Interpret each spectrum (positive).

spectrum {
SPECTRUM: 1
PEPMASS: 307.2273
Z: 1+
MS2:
109.0651 [999] [C7H9O+ loss of C12H22O2]
251.1627 [685] [C15H23O3+ loss of C4H8]
307.2278 [524] [C19H31O3+ (precursor)]
55.0545 [441] [C4H7+]
289.2155 [369] [C19H29O2+ loss of H2O]
69.0697 [351] [C5H9+]
93.0690 [347] [C7H9+]
95.0846 [314] [C7H11+]
252.1648 [293]
133.0997 [284]
67.0531 [280]
137.0609 [250]
161.1305 [214]
287.1800 [197]
79.0528 [193]
165.1282 [192] [C11H17O+ loss of C8H14O2]
109.1001 [184] [C8H13+ loss of C11H18O3]
150.0983 [175]
}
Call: Composition C19H31O3+; not identified further. Confidence 0.99. It comes off at 5.2 min.

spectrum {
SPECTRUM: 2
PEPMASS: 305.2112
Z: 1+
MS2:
121.0646 [999] [C8H9O+ loss of C11H20O2]
163.1109 [503] [C11H15O+ loss of C8H14O2]
305.2095 [260] [C19H29O3+ (precursor)]
109.0995 [186]
133.1000 [185]
164.1162 [160]
135.0794 [142] [C9H11O+ loss of C10H18O2]
159.1162 [108] [C12H15+ loss of C7H14O3]
249.1464 [106]
121.0989 [103]
55.0180 [98] [C3H3O+]
137.0947 [96]
231.1407 [95]
97.0647 [94] [C6H9O+]
109.0644 [94] [C7H9O+ loss of C12H20O2]
57.0691 [93] [C4H9+]
107.0854 [91] [C8H11+ loss of C11H18O3]
91.0540 [84] [C7H7+]
}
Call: Composition C19H29O3+; not identified further. Confidence 0.99. It comes off at 5.3 min.
Possible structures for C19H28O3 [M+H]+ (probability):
  11beta,17beta-dihydroxyandrost-4-ene-3-one, CC12CCC(=O)C=C1CCC1C2C(O)CC2(C)C(O)CCC12 0.46
  Coprophilin, COC(=O)C=CC=CC1C(C)C=CC2CC(C)C(O)C(C)C21 0.15
  CC12CC(O)CC1C1CCC3=CC(=O)CCC3(C)C1C(O)C2 0.03
  none of these 0.36

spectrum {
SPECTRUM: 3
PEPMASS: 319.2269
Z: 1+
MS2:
149.0961 [999] [C10H13O+ loss of C10H18O2]
319.2266 [431] [C20H31O3+ (precursor)]
150.0986 [141]
151.1123 [106] [C10H15O+ loss of C10H16O2]
163.1110 [98] [C11H15O+ loss of C9H16O2]
137.0951 [81] [C9H13O+ loss of C11H18O2]
107.0845 [59] [C8H11+]
147.1170 [52] [C11H15+ loss of C9H16O3]
67.0528 [47]
69.0329 [45] [C4H5O+]
109.0994 [43]
95.0847 [40]
69.0703 [39]
159.1157 [37]
189.0885 [37]
81.0693 [34]
93.0705 [32]
283.2434 [32]
}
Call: Composition C20H31O3+; not identified further. Confidence 1.00. It comes off at 5.4 min.

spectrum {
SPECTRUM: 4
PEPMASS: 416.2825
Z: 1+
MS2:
126.0212 [999] [C2H8NO3S+]
95.0852 [109] [C7H11+]
111.1157 [108]
81.0693 [108] [C6H9+]
83.0854 [104] [C6H11+]
97.1001 [101]
69.0690 [98] [C5H9+]
119.0844 [88]
293.2828 [79]
109.1009 [78] [C8H13+]
416.2803 [75] [C22H42NO4S+ (precursor)]
123.1171 [74] [C9H15+]
57.0694 [73] [C4H9+]
264.1259 [60]
71.0843 [60]
125.0946 [36]
291.2684 [35] [C20H35O+ loss of C2H7NO3S]
107.0851 [34] [C8H11+]
}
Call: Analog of FA 18:2 amide of taurine; mass difference +28.0313, +C2H4. 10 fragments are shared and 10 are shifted. Formula C22H41NO4S, [M+H]+. The scaffold is a hypothesis. It comes off at 5.5 min.

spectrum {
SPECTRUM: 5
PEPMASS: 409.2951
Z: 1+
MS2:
169.1225 [999] [C10H17O2+]
133.1014 [243] [C10H13+]
155.0096 [194]
363.2520 [139] [C22H35O4+ loss of C2H6O]
81.0688 [137] [C6H9+]
195.1381 [135] [C12H19O2+]
312.2890 [116]
71.0490 [116] [C4H7O+]
93.0706 [116] [C7H9+]
67.0536 [115] [C5H7+]
151.1110 [115] [C10H15O+]
196.1390 [108]
173.0924 [77]
55.0542 [73] [C4H7+]
83.0841 [66]
110.1039 [65]
73.0652 [57] [C4H9O+]
109.0999 [56]
}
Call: Composition C24H41O5+; not identified further. Confidence 0.96. It comes off at 5.5 min.

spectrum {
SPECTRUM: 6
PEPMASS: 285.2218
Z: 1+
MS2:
79.0545 [999] [C6H7+]
129.0691 [824] [C10H9+ loss of C10H20O]
67.0536 [614] [C5H7+]
119.0847 [580] [C9H11+ loss of C11H18O]
91.0529 [550]
143.0849 [536] [C11H11+ loss of C9H18O]
105.0700 [440] [C8H9+ loss of C12H20O]
55.0541 [406] [C4H7+]
171.1163 [392] [C13H15+ loss of C7H14O]
155.0858 [352] [C12H11+ loss of C8H18O]
107.0834 [346]
109.1015 [332] [C8H13+ loss of C12H16O]
117.0681 [327]
93.0698 [324] [C7H9+ loss of C13H20O]
185.1299 [294]
97.0626 [284]
128.0599 [250]
130.0718 [245]
}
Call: Composition C20H29O+; not identified further. Confidence 0.99. It comes off at 5.8 min.

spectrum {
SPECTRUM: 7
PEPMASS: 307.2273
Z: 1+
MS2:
109.0639 [999] [C7H9O+ loss of C12H22O2]
69.0692 [679] [C5H9+]
267.1608 [455]
81.0696 [428] [C6H9+]
105.0691 [320] [C8H9+]
289.2172 [307] [C19H29O2+ loss of H2O]
163.1477 [288] [C12H19+ loss of C7H12O3]
307.2249 [276] [C19H31O3+ (precursor)]
107.0843 [275]
163.1136 [255]
110.0674 [249]
290.2212 [244]
119.0841 [243]
233.1546 [223] [C15H21O2+ loss of C4H10O]
251.1644 [206] [C15H23O3+ loss of C4H8]
137.0976 [206]
109.1027 [204]
123.1180 [196]
}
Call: Composition C19H31O3+; not identified further. Confidence 0.98. It comes off at 5.9 min.

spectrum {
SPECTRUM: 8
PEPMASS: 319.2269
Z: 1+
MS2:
135.0799 [999] [C9H11O+ loss of C11H20O2]
161.0950 [746] [C11H13O+ loss of C9H18O2]
105.0686 [617]
55.0184 [453] [C3H3O+]
67.0541 [437] [C5H7+]
69.0335 [420] [C4H5O+]
69.0699 [383] [C5H9+]
163.1117 [374] [C11H15O+ loss of C9H16O2]
121.1004 [354] [C9H13+ loss of C11H18O3]
162.0975 [346]
149.0948 [293]
148.0875 [260] [C10H12O+•]
93.0688 [248]
79.0538 [216] [C6H7+]
164.1143 [207]
73.0648 [203] [C4H9O+]
131.0863 [173] [C10H11+ loss of C10H20O3]
171.1160 [166] [C13H15+ loss of C7H16O3]
}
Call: Composition C20H31O3+; not identified further. Confidence 0.99. It comes off at 6.0 min.

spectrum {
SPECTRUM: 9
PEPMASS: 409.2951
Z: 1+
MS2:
81.0706 [999] [C6H9+]
95.0849 [916] [C7H11+]
67.0532 [636]
55.0545 [287] [C4H7+]
105.0690 [267] [C8H9+]
91.0539 [256] [C7H7+]
96.0887 [248]
69.0692 [226] [C5H9+]
57.0701 [223] [C4H9+]
79.0547 [214] [C6H7+]
109.1010 [199] [C8H13+]
68.0582 [198]
71.0855 [194] [C5H11+]
73.0270 [142]
337.0179 [141]
97.1001 [136]
113.0933 [129]
121.0992 [126]
}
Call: Composition C24H41O5+; not identified further. Confidence 0.99. It comes off at 6.0 min.

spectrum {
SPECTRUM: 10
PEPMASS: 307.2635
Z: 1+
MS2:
81.0692 [999] [C6H9+]
137.1317 [972] [C10H17+ loss of C10H18O2]
71.0489 [945] [C4H7O+]
123.1161 [623] [C9H15+ loss of C11H20O2]
109.1006 [458] [C8H13+ loss of C12H22O2]
95.0848 [453] [C7H11+]
121.0999 [440]
165.1264 [424] [C11H17O+ loss of C9H18O]
141.1270 [396] [C9H17O+ loss of C11H18O]
105.0700 [358] [C8H9+]
263.2381 [281] [C18H31O+ loss of C2H4O]
147.1160 [270] [C11H15+ loss of C9H20O2]
149.1306 [257]
67.0540 [241] [C5H7+]
71.0856 [220] [C5H11+]
97.1014 [176] [C7H13+]
191.1440 [168] [C13H19O+ loss of C7H16O]
133.1003 [163] [C10H13+ loss of C10H22O2]
}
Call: Composition C20H35O2+; not identified further. Confidence 0.99. It comes off at 6.0 min.

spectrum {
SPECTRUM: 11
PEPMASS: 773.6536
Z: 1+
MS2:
184.0730 [999] [C5H15NO4P+]
86.0959 [349] [C5H12N+]
124.9993 [137] [C2H6O4P+]
104.1061 [67] [C5H14NO+]
60.0812 [51] [C3H10N+]
87.1000 [51]
166.0613 [44]
57.0700 [44] [C4H9+]
185.0759 [39]
83.0845 [38]
}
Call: Lipid: SM 39:1;O2 (C44H89N2O6P, [M+H]+). It comes off at 6.2 min.

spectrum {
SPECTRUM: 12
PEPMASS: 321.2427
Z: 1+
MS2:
321.2422 [999] [C20H33O3+ (precursor)]
69.0690 [160] [C5H9+]
109.1003 [137] [C8H13+]
151.1102 [119]
303.2314 [113] [C20H31O2+ loss of H2O]
55.0549 [101] [C4H7+]
81.0686 [98]
95.0851 [97] [C7H11+]
83.0851 [86] [C6H11+]
107.0856 [82] [C8H11+]
137.0952 [70] [C9H13O+ loss of C11H20O2]
149.1320 [67] [C11H17+ loss of C9H16O3]
119.0854 [66] [C9H11+]
133.1015 [61] [C10H13+ loss of C10H20O3]
71.0487 [58] [C4H7O+]
275.2379 [55] [C19H31O+ loss of CH2O2]
109.0644 [54] [C7H9O+]
97.0642 [51] [C6H9O+]
}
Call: Composition C20H33O3+; not identified further. Confidence 1.00. It comes off at 6.3 min.

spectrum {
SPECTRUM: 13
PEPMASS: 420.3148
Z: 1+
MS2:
126.0217 [999] [C2H8NO3S+]
57.0697 [221] [C4H9+]
111.1163 [180] [C8H15+]
81.0694 [167] [C6H9+]
95.0854 [155] [C7H11+]
97.1010 [154] [C7H13+]
83.0850 [128] [C6H11+]
69.0700 [124] [C5H9+]
109.1008 [100] [C8H13+]
71.0851 [92] [C5H11+]
123.1163 [74] [C9H15+]
128.0177 [61]
137.1329 [59] [C10H17+]
85.1008 [50] [C6H13+]
82.0730 [46]
127.0248 [37]
142.0166 [35]
55.0548 [35]
}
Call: C22H46NO4S+; most likely C22H45NO4S as [M+H]+. No structure assigned. Confidence 0.96. It comes off at 6.5 min.

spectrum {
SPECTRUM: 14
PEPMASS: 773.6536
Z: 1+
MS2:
184.0731 [999] [C5H15NO4P+]
86.0964 [451] [C5H12N+]
124.9995 [206] [C2H6O4P+]
60.0809 [84] [C3H10N+]
185.0767 [72]
87.0993 [40]
104.1074 [33]
}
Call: sphingomyelin; SM 39:1;O2; C44H89N2O6P; [M+H]+. Sum composition; the individual chains are not resolved. It comes off at 6.6 min.

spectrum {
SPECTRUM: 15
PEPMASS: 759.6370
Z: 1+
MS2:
184.0727 [999] [C5H15NO4P+]
86.0963 [372] [C5H12N+]
124.9997 [185] [C2H6O4P+]
60.0807 [76] [C3H10N+]
185.0768 [64]
}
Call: SM 38:1;O2, C43H87N2O6P, [M+H]+; sphingomyelin by its class-specific fragments. It comes off at 7.0 min.

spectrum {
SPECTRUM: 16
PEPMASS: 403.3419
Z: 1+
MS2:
57.0700 [999] [C4H9+]
69.0690 [604] [C5H9+]
55.0549 [587] [C4H7+]
71.0854 [564] [C5H11+]
126.0217 [515]
81.0701 [390] [C6H9+]
83.0489 [386] [C5H7O+]
71.0487 [286] [C4H7O+]
95.0845 [277]
219.0021 [237]
109.0998 [231]
85.1004 [208] [C6H13+]
119.0678 [161]
98.9840 [135]
185.0427 [134]
53.0388 [121] [C4H5+]
127.0179 [121]
79.0531 [106]
}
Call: C23H47O5+; most likely C23H46O5 as [M+H]+. No structure assigned. Confidence 0.80. It comes off at 7.2 min.
Possible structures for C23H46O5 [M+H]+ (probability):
  [3-hydroxy-2,2-bis(hydroxymethyl)propyl] octadecanoate, CCCCCCCCCCCCCCCCCC(=O)OCC(CO)(CO)CO 0.29
  [2-hydroxy-3-(2-hydroxyethoxy)propyl] octadecanoate, CCCCCCCCCCCCCCCCCC(=O)OCC(O)COCCO 0.10
  2-(2,3-dihydroxypropoxy)ethyl octadecanoate, CCCCCCCCCCCCCCCCCC(=O)OCCOCC(O)CO 0.07
  [1-hydroxy-3-(2-hydroxyethoxy)propan-2-yl] octadecanoate, CCCCCCCCCCCCCCCCCC(=O)OC(CO)COCCO 0.06
  CC(C)CCCCCCCCCCCCCCC(=O)OCC(CO)(CO)CO 0.05
  none of these 0.43

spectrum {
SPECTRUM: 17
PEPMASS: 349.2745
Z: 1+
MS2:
349.2743 [999] [C22H37O3+ (precursor)]
179.1429 [706] [C12H19O+ loss of C10H18O2]
293.2120 [253] [C18H29O3+ loss of C4H8]
180.1460 [138]
123.0803 [131] [C8H11O+]
294.2152 [73]
331.2626 [59] [C22H35O2+ loss of H2O]
119.0853 [57] [C9H11+]
99.0796 [55] [C6H11O+]
109.1005 [54] [C8H13+]
83.0844 [51]
81.0697 [48] [C6H9+]
109.0643 [47] [C7H9O+]
69.0702 [44] [C5H9+]
147.1170 [44] [C11H15+]
193.1588 [41] [C13H21O+ loss of C9H16O2]
332.2648 [37]
95.0842 [36]
}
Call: Composition C22H37O3+; not identified further. Confidence 1.00. It comes off at 7.3 min.

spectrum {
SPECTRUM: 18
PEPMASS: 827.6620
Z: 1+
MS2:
184.0729 [999]
644.5945 [543]
86.0963 [352] [C5H12N+]
645.5974 [270]
768.5875 [207] [C42H84NNaO7P+ loss of C3H9N]
146.9822 [155] [C2H5NaO4P+]
646.6008 [119]
769.5903 [109]
87.0994 [76]
185.0751 [69]
57.0696 [63] [C4H9+]
56.0491 [47] [C3H6N+]
186.0785 [44]
770.5997 [39]
}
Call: Composition C45H93N2NaO7P+; not identified further. Confidence 0.95. It comes off at 7.6 min.

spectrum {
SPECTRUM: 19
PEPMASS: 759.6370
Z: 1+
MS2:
184.0731 [999] [C5H15NO4P+]
759.6358 [108] [C43H88N2O6P+ (precursor)]
185.0760 [106]
}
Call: Lipid: SM 38:1;O2 (C43H87N2O6P, [M+H]+). It comes off at 7.9 min.

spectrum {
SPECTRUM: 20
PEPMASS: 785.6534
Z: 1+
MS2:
184.0734 [999] [C5H15NO4P+]
86.0964 [349] [C5H12N+]
124.9995 [205] [C2H6O4P+]
60.0808 [76] [C3H10N+]
185.0754 [67]
98.9837 [43] [H4O4P+]
}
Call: SM 40:2;O2, C45H89N2O6P, [M+H]+; sphingomyelin by its class-specific fragments. It comes off at 8.1 min.

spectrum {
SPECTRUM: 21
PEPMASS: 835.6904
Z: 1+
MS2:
184.0733 [999] [C5H15NO4P+]
835.6903 [353] [C46H96N2O8P+ (precursor)]
185.0779 [52]
}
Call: Composition C46H96N2O8P+; not identified further. Class: Glycerophospholipids. Confidence 0.99. It comes off at 8.9 min.

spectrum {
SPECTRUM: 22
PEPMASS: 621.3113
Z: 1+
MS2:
509.1846 [999] [C25H35O7P2+ loss of C8H16]
621.3104 [719] [C33H51O7P2+ (precursor)]
565.2470 [392] [C29H43O7P2+ loss of C4H8]
510.1873 [281]
335.1775 [271]
279.1143 [261] [C15H20O3P+]
271.2049 [198] [C19H27O+]
566.2495 [195]
215.1422 [182] [C15H19O+]
453.1253 [174]
223.0520 [122] [C11H12O3P+]
336.1818 [108]
57.0699 [104] [C4H9+]
157.0645 [57] [C11H9O+]
272.2087 [56]
213.1620 [54]
511.1920 [52]
567.2587 [49]
}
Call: C33H51O7P2+; most likely C33H50O7P2 as [M+H]+. No structure assigned. Class: Benzene and substituted derivatives. Confidence 0.92. It comes off at 9.0 min.
Possible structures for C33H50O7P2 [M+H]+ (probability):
  CC(C)(C)c1ccc(OP2OCC3(CO2)COP(=O)(Oc2ccc(C(C)(C)C)cc2C(C)(C)C)OC3)c(C(C)(C)C)c1 0.12
  CC(C)(C)c1ccc(OP2(=O)CC3(CO2)COP(=O)(Oc2ccc(C(C)(C)C)cc2C(C)(C)C)OC3)c(C(C)(C)C)c1 (in silico) 0.04
  CC(C)(C)c1ccc(OP2OCC3(CO2)COP(Oc2cc(O)c(C(C)(C)C)cc2C(C)(C)C)OC3)c(C(C)(C)C)c1 (in silico) 0.03
  none of these 0.81

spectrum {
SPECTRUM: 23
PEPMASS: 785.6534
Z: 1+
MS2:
184.0736 [999] [C5H15NO4P+]
785.6529 [154] [C45H90N2O6P+ (precursor)]
185.0766 [62]
}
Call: Level 3: SM 40:2;O2 | C45H89N2O6P | [M+H]+. It comes off at 9.0 min.

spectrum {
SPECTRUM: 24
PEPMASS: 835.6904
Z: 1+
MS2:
184.0732 [999] [C5H15NO4P+]
835.6899 [392] [C46H96N2O8P+ (precursor)]
185.0770 [50]
86.0960 [42] [C5H12N+]
}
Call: Composition C46H96N2O8P+; not identified further. Class: Glycerophospholipids. Confidence 0.99. It comes off at 9.3 min.

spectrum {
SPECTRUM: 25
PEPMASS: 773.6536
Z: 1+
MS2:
184.0732 [999] [C5H15NO4P+]
773.6525 [120] [C44H90N2O6P+ (precursor)]
185.0762 [73]
}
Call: Lipid SM 39:1;O2 (C44H89N2O6P, [M+H]+); chains and positions are not fixed. Confidence 0.98. It comes off at 9.6 min.

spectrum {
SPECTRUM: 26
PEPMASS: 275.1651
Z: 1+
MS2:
71.0852 [999] [C5H11+]
57.0703 [993] [C4H9+]
149.0232 [691] [C8H5O3+ loss of C9H18]
85.1018 [531] [C6H13+ loss of C11H10O3]
72.0887 [129]
69.0685 [126]
150.0269 [97]
58.0725 [87]
89.0809 [65]
135.1179 [62]
173.0514 [53]
70.0647 [45]
192.0869 [39]
}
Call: Composition C17H23O3+; not identified further. Class: Benzene and substituted derivatives. Confidence 1.00. It comes off at 9.7 min.
Possible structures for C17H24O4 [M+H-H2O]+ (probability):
  monoisononyl phthalate, CC(C)CCCCCCOC(=O)c1ccccc1C(=O)O 0.22
  2-(3,5,5-trimethylhexoxycarbonyl)benzoic acid, CC(CCOC(=O)c1ccccc1C(=O)O)CC(C)(C)C 0.05
  none of these 0.73

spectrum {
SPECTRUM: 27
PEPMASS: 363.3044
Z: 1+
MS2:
69.0696 [999] [C5H9+]
111.1165 [654] [C8H15+]
157.1005 [385] [C12H13+]
252.1853 [366]
251.1792 [302] [C19H23+ loss of C8H16]
159.1161 [243] [C12H15+]
55.0547 [210] [C4H7+]
81.0692 [206] [C6H9+]
70.0739 [199]
363.3024 [181] [C27H39+ (precursor)]
183.1153 [167]
158.1055 [152]
131.0833 [133]
199.1471 [126] [C15H19+ loss of C12H20]
255.2050 [92]
133.1005 [87] [C10H13+]
281.2244 [82]
214.1655 [68]
}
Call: Composition C27H39+; not identified further. Class: Steroids and steroid derivatives. Confidence 0.99. It comes off at 10.5 min.

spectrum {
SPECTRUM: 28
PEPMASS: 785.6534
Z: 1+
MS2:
184.0734 [999] [C5H15NO4P+]
785.6531 [125] [C45H90N2O6P+ (precursor)]
185.0767 [89]
}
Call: Lipid SM 40:2;O2 (C45H89N2O6P, [M+H]+); chains and positions are not fixed. Confidence 0.96. It comes off at 14.4 min.

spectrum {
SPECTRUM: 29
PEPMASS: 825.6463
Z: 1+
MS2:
825.6469 [999] [C45H91N2NaO7P+ (precursor)]
184.0728 [262]
766.5712 [223] [C42H82NNaO7P+ loss of C3H9N]
767.5751 [90]
642.5799 [83]
768.5859 [82] [C42H84NNaO7P+ loss of C3H7N]
86.0965 [55] [C5H12N+]
769.5923 [37]
643.5798 [30]
644.5900 [27]
640.5743 [24]
146.9817 [22] [C2H5NaO4P+]
71.0732 [18]
641.5713 [15]
427.2687 [12]
642.6319 [11]
124.9993 [11]
197.0747 [10]
}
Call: Composition C45H91N2NaO7P+; not identified further. Confidence 0.92. It comes off at 14.6 min.

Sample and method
Organism or sample type: Tunicata
Acquired on: 6545 Q-TOF LC/MS
Study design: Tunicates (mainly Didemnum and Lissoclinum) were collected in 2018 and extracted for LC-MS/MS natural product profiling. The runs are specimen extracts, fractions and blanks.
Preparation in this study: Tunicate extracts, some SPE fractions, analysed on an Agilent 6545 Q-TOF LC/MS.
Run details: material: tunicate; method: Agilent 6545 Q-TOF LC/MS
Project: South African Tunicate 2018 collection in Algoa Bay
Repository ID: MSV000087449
